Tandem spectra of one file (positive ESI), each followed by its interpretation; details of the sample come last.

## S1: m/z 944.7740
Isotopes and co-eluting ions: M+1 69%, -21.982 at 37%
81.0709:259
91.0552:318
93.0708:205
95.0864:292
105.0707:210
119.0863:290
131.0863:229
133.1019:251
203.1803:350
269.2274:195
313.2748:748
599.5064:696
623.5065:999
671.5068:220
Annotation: triacylglycerol; TG 58:10; C61H98O6; [M+NH4]+. Observed at 16.1 min. Energy setting: 25.
Peaks: m/z 81.0709 C6H9+; m/z 91.0552 C7H7+; m/z 93.0708 C7H9+; m/z 95.0864 C7H11+; m/z 105.0707 C8H9+; m/z 119.0863 C9H11+; m/z 131.0863 C10H11+; m/z 133.1019 C10H13+; m/z 203.1803 C15H23+; m/z 599.5064 C39H67O4+; m/z 623.5065 C41H67O4+; m/z 671.5068 C45H67O4+

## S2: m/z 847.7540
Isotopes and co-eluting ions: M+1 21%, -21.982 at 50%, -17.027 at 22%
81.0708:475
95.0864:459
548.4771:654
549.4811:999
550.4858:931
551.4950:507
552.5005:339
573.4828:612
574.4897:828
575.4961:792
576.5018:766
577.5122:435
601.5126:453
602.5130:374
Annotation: Composition C52H99N2O6+; not identified further. This ion alone may not settle the call. Observed at 16.1 min. Energy setting: 25.
Peaks: m/z 81.0708 C6H9+; m/z 95.0864 C7H11+; m/z 549.4811 C34H63NO4+•; m/z 550.4858 C34H64NO4+; m/z 574.4897 C36H64NO4+; m/z 575.4961 C36H65NO4+•; m/z 576.5018 C36H66NO4+; m/z 577.5122 C36H67NO4+•; m/z 601.5126 C38H67NO4+•

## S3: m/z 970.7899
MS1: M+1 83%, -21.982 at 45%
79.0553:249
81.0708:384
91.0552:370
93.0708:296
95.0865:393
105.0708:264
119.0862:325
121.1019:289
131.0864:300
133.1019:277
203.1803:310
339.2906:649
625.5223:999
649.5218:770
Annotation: Level 3: TG 60:11 | C63H100O6 | [M+NH4]+. Observed at 16.1 min. Energy setting: 25.
Peaks: m/z 79.0553 C6H7+; m/z 81.0708 C6H9+; m/z 91.0552 C7H7+; m/z 93.0708 C7H9+; m/z 95.0865 C7H11+; m/z 105.0708 C8H9+; m/z 119.0862 C9H11+; m/z 121.1019 C9H13+; m/z 131.0864 C10H11+; m/z 133.1019 C10H13+; m/z 203.1803 C15H23+; m/z 625.5223 C41H69O4+

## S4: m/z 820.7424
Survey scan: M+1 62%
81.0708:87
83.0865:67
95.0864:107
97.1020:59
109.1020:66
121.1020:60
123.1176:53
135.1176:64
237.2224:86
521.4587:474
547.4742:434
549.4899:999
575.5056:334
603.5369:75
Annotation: Level 3: TG 48:2 | C51H94O6 | [M+NH4]+. Only the total of carbons and double bonds is known. Observed at 16.4 min. Energy setting: 25.
Peaks: m/z 81.0708 C6H9+; m/z 83.0865 C6H11+; m/z 95.0864 C7H11+; m/z 97.1020 C7H13+; m/z 109.1020 C8H13+; m/z 121.1020 C9H13+; m/z 123.1176 C9H15+; m/z 135.1176 C10H15+; m/z 237.2224 C16H29O+

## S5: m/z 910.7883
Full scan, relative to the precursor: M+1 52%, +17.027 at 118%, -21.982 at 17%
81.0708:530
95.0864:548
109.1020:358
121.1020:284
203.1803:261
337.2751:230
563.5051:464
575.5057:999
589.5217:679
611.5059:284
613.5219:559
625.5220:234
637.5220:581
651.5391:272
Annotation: triacylglycerol; TG 55:6; C58H100O6; [M+NH4]+. Observed at 16.5 min. Energy setting: 25.
Peaks: m/z 81.0708 C6H9+; m/z 95.0864 C7H11+; m/z 109.1020 C8H13+; m/z 121.1020 C9H13+; m/z 203.1803 C15H23+; m/z 613.5219 C40H69O4+; m/z 625.5220 C41H69O4+; m/z 637.5220 C42H69O4+; m/z 651.5391 C43H71O4+

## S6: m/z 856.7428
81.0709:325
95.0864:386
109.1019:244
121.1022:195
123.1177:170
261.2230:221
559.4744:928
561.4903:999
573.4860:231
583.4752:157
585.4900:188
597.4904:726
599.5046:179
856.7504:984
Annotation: [M+NH4]+ of TG 51:5, C54H94O6 (rule-based lipid annotation). Observed at 16.0 min. Energy setting: 25.
Peaks: m/z 81.0709 C6H9+; m/z 95.0864 C7H11+; m/z 109.1019 C8H13+; m/z 121.1022 C9H13+; m/z 123.1177 C9H15+; m/z 261.2230 C18H29O+; m/z 561.4903 C36H65O4+; m/z 583.4752 C38H63O4+; m/z 856.7504 C54H98NO6+ (precursor)

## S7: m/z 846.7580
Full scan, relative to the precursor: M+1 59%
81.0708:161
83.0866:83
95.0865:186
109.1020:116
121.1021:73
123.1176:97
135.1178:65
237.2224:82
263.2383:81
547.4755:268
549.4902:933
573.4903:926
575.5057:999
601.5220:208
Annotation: [M+NH4]+ of TG 50:3, C53H96O6 (rule-based lipid annotation). Observed at 16.5 min. Energy setting: 25.
Peaks: m/z 81.0708 C6H9+; m/z 83.0866 C6H11+; m/z 95.0865 C7H11+; m/z 109.1020 C8H13+; m/z 121.1021 C9H13+; m/z 123.1176 C9H15+; m/z 135.1178 C10H15+; m/z 237.2224 C16H29O+; m/z 263.2383 C18H31O+; m/z 547.4755 C35H63O4+; m/z 549.4902 C35H65O4+; m/z 601.5220 C39H69O4+

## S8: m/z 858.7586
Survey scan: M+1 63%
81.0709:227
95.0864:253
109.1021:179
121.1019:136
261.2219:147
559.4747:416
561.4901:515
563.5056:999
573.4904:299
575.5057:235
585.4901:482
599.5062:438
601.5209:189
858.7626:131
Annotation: triacylglycerol; TG 51:4; C54H96O6; [M+NH4]+. Observed at 16.4 min. Energy setting: 25.
Peaks: m/z 81.0709 C6H9+; m/z 95.0864 C7H11+; m/z 109.1021 C8H13+; m/z 121.1019 C9H13+; m/z 559.4747 C36H63O4+; m/z 573.4904 C37H65O4+; m/z 599.5062 C39H67O4+; m/z 858.7626 C54H100NO6+ (precursor)

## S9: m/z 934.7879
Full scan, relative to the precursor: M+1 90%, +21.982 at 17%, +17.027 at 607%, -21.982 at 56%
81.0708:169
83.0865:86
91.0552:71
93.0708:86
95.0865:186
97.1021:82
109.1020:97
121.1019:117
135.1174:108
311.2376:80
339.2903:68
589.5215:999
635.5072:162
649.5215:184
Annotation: [M+NH4]+ of TG 57:8, C60H100O6 (rule-based lipid annotation). Observed at 16.4 min. Energy setting: 25.
Peaks: m/z 81.0708 C6H9+; m/z 83.0865 C6H11+; m/z 91.0552 C7H7+; m/z 93.0708 C7H9+; m/z 95.0865 C7H11+; m/z 97.1021 C7H13+; m/z 109.1020 C8H13+; m/z 121.1019 C9H13+; m/z 135.1174 C10H15+; m/z 635.5072 C42H67O4+

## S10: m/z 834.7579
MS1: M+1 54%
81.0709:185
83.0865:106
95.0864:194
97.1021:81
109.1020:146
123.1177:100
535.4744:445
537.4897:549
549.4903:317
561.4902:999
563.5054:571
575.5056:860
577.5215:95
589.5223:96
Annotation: triacylglycerol; TG 49:2; C52H96O6; [M+NH4]+. Observed at 16.6 min. Energy setting: 25.
Peaks: m/z 81.0709 C6H9+; m/z 83.0865 C6H11+; m/z 95.0864 C7H11+; m/z 97.1021 C7H13+; m/z 109.1020 C8H13+; m/z 123.1177 C9H15+; m/z 549.4903 C35H65O4+; m/z 589.5223 C38H69O4+

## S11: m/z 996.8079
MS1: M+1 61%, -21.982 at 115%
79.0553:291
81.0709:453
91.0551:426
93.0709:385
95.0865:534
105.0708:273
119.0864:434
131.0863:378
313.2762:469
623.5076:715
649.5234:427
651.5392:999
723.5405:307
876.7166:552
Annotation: Composition C65H106NO6+; not identified further. Class: Glycerolipids. Observed at 16.2 min. Energy setting: 25.
Peaks: m/z 79.0553 C6H7+; m/z 81.0709 C6H9+; m/z 91.0551 C7H7+; m/z 93.0709 C7H9+; m/z 95.0865 C7H11+; m/z 105.0708 C8H9+; m/z 119.0864 C9H11+; m/z 131.0863 C10H11+; m/z 313.2762 C19H37O3+; m/z 623.5076 C41H67O4+; m/z 649.5234 C43H69O4+; m/z 651.5392 C43H71O4+; m/z 723.5405 C49H71O4+; m/z 876.7166 C56H94NO6+ loss of C9H12

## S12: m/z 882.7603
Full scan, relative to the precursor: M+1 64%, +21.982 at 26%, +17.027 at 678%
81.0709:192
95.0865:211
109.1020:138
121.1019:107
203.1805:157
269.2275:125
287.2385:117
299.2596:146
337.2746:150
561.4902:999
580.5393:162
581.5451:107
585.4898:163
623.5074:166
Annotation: Level 3: TG 53:6 | C56H96O6 | [M+NH4]+. Observed at 16.2 min. Energy setting: 25.
Peaks: m/z 81.0709 C6H9+; m/z 95.0865 C7H11+; m/z 109.1020 C8H13+; m/z 121.1019 C9H13+; m/z 203.1805 C15H23+; m/z 287.2385 C20H31O+; m/z 299.2596 C18H35O3+; m/z 623.5074 C41H67O4+

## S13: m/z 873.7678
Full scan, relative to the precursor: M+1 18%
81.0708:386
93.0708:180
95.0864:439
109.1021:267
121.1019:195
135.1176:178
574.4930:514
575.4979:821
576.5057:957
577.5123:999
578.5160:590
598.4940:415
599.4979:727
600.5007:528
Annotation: Composition C54H101N2O6+; not identified further. This ion alone may not settle the call. Observed at 16.2 min. Energy setting: 25.
Peaks: m/z 81.0708 C6H9+; m/z 93.0708 C7H9+; m/z 95.0864 C7H11+; m/z 109.1021 C8H13+; m/z 121.1019 C9H13+; m/z 135.1176 C10H15+; m/z 576.5057 C36H66NO4+; m/z 577.5123 C36H67NO4+•; m/z 599.4979 C38H65NO4+•

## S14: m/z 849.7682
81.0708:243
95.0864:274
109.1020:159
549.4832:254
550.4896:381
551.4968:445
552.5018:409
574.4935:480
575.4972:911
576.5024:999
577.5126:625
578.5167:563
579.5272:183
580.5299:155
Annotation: Best ion formula, uncertain: C52H101N2O6+. This ion alone may not settle the call. Observed at 16.5 min. Energy setting: 25.
Peaks: m/z 81.0708 C6H9+; m/z 95.0864 C7H11+; m/z 109.1020 C8H13+; m/z 550.4896 C34H64NO4+; m/z 552.5018 C34H66NO4+; m/z 575.4972 C36H65NO4+•; m/z 576.5024 C36H66NO4+; m/z 577.5126 C36H67NO4+•

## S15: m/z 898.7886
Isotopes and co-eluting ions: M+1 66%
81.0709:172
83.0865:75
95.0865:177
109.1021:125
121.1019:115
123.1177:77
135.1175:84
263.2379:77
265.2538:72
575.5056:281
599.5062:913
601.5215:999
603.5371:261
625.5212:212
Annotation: Lipid: TG 54:5 (C57H100O6, [M+NH4]+). Observed at 16.6 min. Energy setting: 25.
Peaks: m/z 81.0709 C6H9+; m/z 83.0865 C6H11+; m/z 95.0865 C7H11+; m/z 109.1021 C8H13+; m/z 121.1019 C9H13+; m/z 123.1177 C9H15+; m/z 135.1175 C10H15+; m/z 599.5062 C39H67O4+

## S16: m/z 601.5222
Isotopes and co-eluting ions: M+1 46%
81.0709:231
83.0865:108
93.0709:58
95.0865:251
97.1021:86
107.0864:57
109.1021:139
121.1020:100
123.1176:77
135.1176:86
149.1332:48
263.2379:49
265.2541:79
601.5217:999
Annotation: Composition C39H69O4+; not identified further. Class: Glycerolipids. Observed at 16.1 min. Energy setting: 25.
Peaks: m/z 81.0709 C6H9+; m/z 83.0865 C6H11+; m/z 93.0709 C7H9+; m/z 95.0865 C7H11+; m/z 97.1021 C7H13+; m/z 107.0864 C8H11+; m/z 109.1021 C8H13+; m/z 121.1020 C9H13+; m/z 123.1176 C9H15+; m/z 135.1176 C10H15+; m/z 149.1332 C11H17+; m/z 265.2541 C18H33O+; m/z 601.5217 C39H69O4+ (precursor)

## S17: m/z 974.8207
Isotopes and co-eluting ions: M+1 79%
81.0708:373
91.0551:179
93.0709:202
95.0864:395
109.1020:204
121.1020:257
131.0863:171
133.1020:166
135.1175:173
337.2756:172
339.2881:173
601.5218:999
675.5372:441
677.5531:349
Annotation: [M+NH4]+ of TG 60:9, C63H104O6 (rule-based lipid annotation). Only the total of carbons and double bonds is known. Observed at 16.5 min. Energy setting: 25.
Peaks: m/z 81.0708 C6H9+; m/z 91.0551 C7H7+; m/z 93.0709 C7H9+; m/z 95.0864 C7H11+; m/z 109.1020 C8H13+; m/z 121.1020 C9H13+; m/z 131.0863 C10H11+; m/z 133.1020 C10H13+; m/z 135.1175 C10H15+; m/z 337.2756 C21H37O3+; m/z 601.5218 C39H69O4+

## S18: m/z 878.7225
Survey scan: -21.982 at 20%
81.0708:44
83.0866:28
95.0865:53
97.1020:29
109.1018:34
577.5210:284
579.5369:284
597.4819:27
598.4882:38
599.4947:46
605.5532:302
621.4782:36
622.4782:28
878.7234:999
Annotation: Composition C54H97NNaO6+; not identified further. This ion alone may not settle the call. Observed at 16.3 min. Energy setting: 25.
Peaks: m/z 81.0708 C6H9+; m/z 83.0866 C6H11+; m/z 95.0865 C7H11+; m/z 97.1020 C7H13+; m/z 109.1018 C8H13+; m/z 577.5210 C35H70NaO4+; m/z 579.5369 C35H72NaO4+; m/z 598.4882 C38H64NO4+; m/z 621.4782 C38H64NNaO4+•; m/z 878.7234 C54H97NNaO6+ (precursor)

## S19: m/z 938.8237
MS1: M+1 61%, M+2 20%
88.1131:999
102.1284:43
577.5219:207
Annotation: Not annotated. Observed at 16.0 min. Energy setting: 25.

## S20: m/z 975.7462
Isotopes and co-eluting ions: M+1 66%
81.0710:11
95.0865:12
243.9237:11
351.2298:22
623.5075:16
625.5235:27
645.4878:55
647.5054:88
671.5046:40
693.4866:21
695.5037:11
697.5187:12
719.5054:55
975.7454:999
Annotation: Best ion formula, uncertain: C63H100NaO6+. Observed at 16.1 min. Energy setting: 25.
Peaks: m/z 81.0710 C6H9+; m/z 95.0865 C7H11+; m/z 647.5054 C41H68NaO4+; m/z 671.5046 C43H68NaO4+; m/z 719.5054 C47H68NaO4+; m/z 975.7454 C63H100NaO6+ (precursor)

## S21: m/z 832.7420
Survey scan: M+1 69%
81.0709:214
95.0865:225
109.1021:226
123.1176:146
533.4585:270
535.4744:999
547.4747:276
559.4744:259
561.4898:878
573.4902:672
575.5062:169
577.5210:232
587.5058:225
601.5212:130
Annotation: Level 3: TG 49:3 | C52H94O6 | [M+NH4]+. Observed at 16.3 min. Energy setting: 25.
Peaks: m/z 81.0709 C6H9+; m/z 95.0865 C7H11+; m/z 109.1021 C8H13+; m/z 123.1176 C9H15+; m/z 547.4747 C35H63O4+; m/z 575.5062 C37H67O4+

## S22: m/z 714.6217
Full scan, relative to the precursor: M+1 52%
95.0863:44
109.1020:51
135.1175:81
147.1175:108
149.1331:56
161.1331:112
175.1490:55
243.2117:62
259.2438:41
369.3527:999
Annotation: Fragments are those of a cholesteryl ester. Mass fits CE 22:6, C49H76O2, as [M+NH4]+. The chain is known only by its carbons and double bonds. Observed at 16.6 min. Energy setting: 25.
Peaks: m/z 95.0863 C7H11+; m/z 109.1020 C8H13+; m/z 135.1175 C10H15+; m/z 147.1175 C11H15+; m/z 149.1331 C11H17+; m/z 161.1331 C12H17+; m/z 175.1490 C13H19+; m/z 259.2438 C19H31+

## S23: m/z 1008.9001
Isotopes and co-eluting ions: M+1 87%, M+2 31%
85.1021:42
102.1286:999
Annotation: Composition C65H118NO6+; not identified further. Class: Glycerolipids. Observed at 16.7 min. Energy setting: 25.
Peaks: m/z 85.1021 C6H13+

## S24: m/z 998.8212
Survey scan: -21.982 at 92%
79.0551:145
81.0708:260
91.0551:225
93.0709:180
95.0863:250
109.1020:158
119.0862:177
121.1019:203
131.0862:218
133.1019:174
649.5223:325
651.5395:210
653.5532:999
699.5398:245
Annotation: Level 3: TG 62:11 | C65H104O6 | [M+NH4]+. Sum composition; the individual chains are not resolved. Observed at 16.4 min. Energy setting: 25.
Peaks: m/z 79.0551 C6H7+; m/z 81.0708 C6H9+; m/z 91.0551 C7H7+; m/z 93.0709 C7H9+; m/z 95.0863 C7H11+; m/z 109.1020 C8H13+; m/z 119.0862 C9H11+; m/z 121.1019 C9H13+; m/z 131.0862 C10H11+; m/z 133.1019 C10H13+; m/z 649.5223 C43H69O4+; m/z 651.5395 C43H71O4+; m/z 699.5398 C47H71O4+

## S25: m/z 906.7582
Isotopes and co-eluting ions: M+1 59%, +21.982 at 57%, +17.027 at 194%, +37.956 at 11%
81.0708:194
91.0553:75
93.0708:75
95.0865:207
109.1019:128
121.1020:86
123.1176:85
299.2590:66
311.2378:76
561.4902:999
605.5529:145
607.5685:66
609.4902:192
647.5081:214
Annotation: Level 3: TG 55:8 | C58H96O6 | [M+NH4]+. Observed at 16.0 min. Energy setting: 25.
Peaks: m/z 81.0708 C6H9+; m/z 91.0553 C7H7+; m/z 93.0708 C7H9+; m/z 95.0865 C7H11+; m/z 109.1019 C8H13+; m/z 121.1020 C9H13+; m/z 123.1176 C9H15+; m/z 647.5081 C43H67O4+

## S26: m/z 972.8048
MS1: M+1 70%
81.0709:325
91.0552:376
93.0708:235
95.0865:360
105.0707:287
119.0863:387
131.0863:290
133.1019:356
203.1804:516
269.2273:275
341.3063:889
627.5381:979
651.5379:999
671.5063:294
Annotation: Lipid: TG 60:10 (C63H102O6, [M+NH4]+). Observed at 16.5 min. Energy setting: 25.
Peaks: m/z 81.0709 C6H9+; m/z 91.0552 C7H7+; m/z 93.0708 C7H9+; m/z 95.0865 C7H11+; m/z 105.0707 C8H9+; m/z 119.0863 C9H11+; m/z 131.0863 C10H11+; m/z 133.1019 C10H13+; m/z 203.1804 C15H23+; m/z 627.5381 C41H71O4+; m/z 651.5379 C43H71O4+

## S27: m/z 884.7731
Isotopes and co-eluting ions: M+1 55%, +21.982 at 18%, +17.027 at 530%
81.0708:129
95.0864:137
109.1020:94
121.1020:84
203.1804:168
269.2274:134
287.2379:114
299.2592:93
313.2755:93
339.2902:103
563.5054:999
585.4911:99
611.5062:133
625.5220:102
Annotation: triacylglycerol; TG 53:5; C56H98O6; [M+NH4]+. Only the total of carbons and double bonds is known. Observed at 16.6 min. Energy setting: 25.
Peaks: m/z 81.0708 C6H9+; m/z 95.0864 C7H11+; m/z 109.1020 C8H13+; m/z 121.1020 C9H13+; m/z 203.1804 C15H23+; m/z 313.2755 C19H37O3+; m/z 585.4911 C38H65O4+; m/z 611.5062 C40H67O4+; m/z 625.5220 C41H69O4+

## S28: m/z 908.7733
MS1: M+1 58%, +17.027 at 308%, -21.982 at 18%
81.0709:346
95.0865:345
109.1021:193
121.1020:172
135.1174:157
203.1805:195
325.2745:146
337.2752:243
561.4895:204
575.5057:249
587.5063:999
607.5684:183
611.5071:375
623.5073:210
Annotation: [M+NH4]+ of TG 55:7, C58H98O6 (rule-based lipid annotation). Observed at 16.2 min. Energy setting: 25.
Peaks: m/z 81.0709 C6H9+; m/z 95.0865 C7H11+; m/z 109.1021 C8H13+; m/z 121.1020 C9H13+; m/z 135.1174 C10H15+; m/z 203.1805 C15H23+; m/z 587.5063 C38H67O4+; m/z 611.5071 C40H67O4+; m/z 623.5073 C41H67O4+

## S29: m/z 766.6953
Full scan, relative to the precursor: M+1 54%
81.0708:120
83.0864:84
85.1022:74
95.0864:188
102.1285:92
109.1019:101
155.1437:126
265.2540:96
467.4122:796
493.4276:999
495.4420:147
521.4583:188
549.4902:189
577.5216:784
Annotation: Level 3: TG 44:1 | C47H88O6 | [M+NH4]+. Observed at 16.0 min. Energy setting: 25.
Peaks: m/z 81.0708 C6H9+; m/z 83.0864 C6H11+; m/z 85.1022 C6H13+; m/z 95.0864 C7H11+; m/z 102.1285 C6H16N+; m/z 109.1019 C8H13+; m/z 155.1437 C10H19O+; m/z 265.2540 C18H33O+; m/z 467.4122 C29H55O4+; m/z 493.4276 C31H57O4+

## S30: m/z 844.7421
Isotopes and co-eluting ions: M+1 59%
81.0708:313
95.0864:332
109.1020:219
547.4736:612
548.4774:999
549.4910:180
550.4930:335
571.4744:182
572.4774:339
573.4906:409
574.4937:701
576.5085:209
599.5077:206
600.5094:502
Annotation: triacylglycerol; TG 50:4; C53H94O6; [M+NH4]+. Observed at 16.1 min. Energy setting: 25.
Peaks: m/z 81.0708 C6H9+; m/z 95.0864 C7H11+; m/z 109.1020 C8H13+; m/z 549.4910 C35H65O4+; m/z 573.4906 C37H65O4+; m/z 599.5077 C39H67O4+

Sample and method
Species: Mus musculus
Mass spectrometer: Thermo Q Exactive Plus Orbitrap
Genotype: wild type
Method: positive mode, reversed phase C18
Material: liver
Treatment: high-fat diet
Time: 16 weeks
Sample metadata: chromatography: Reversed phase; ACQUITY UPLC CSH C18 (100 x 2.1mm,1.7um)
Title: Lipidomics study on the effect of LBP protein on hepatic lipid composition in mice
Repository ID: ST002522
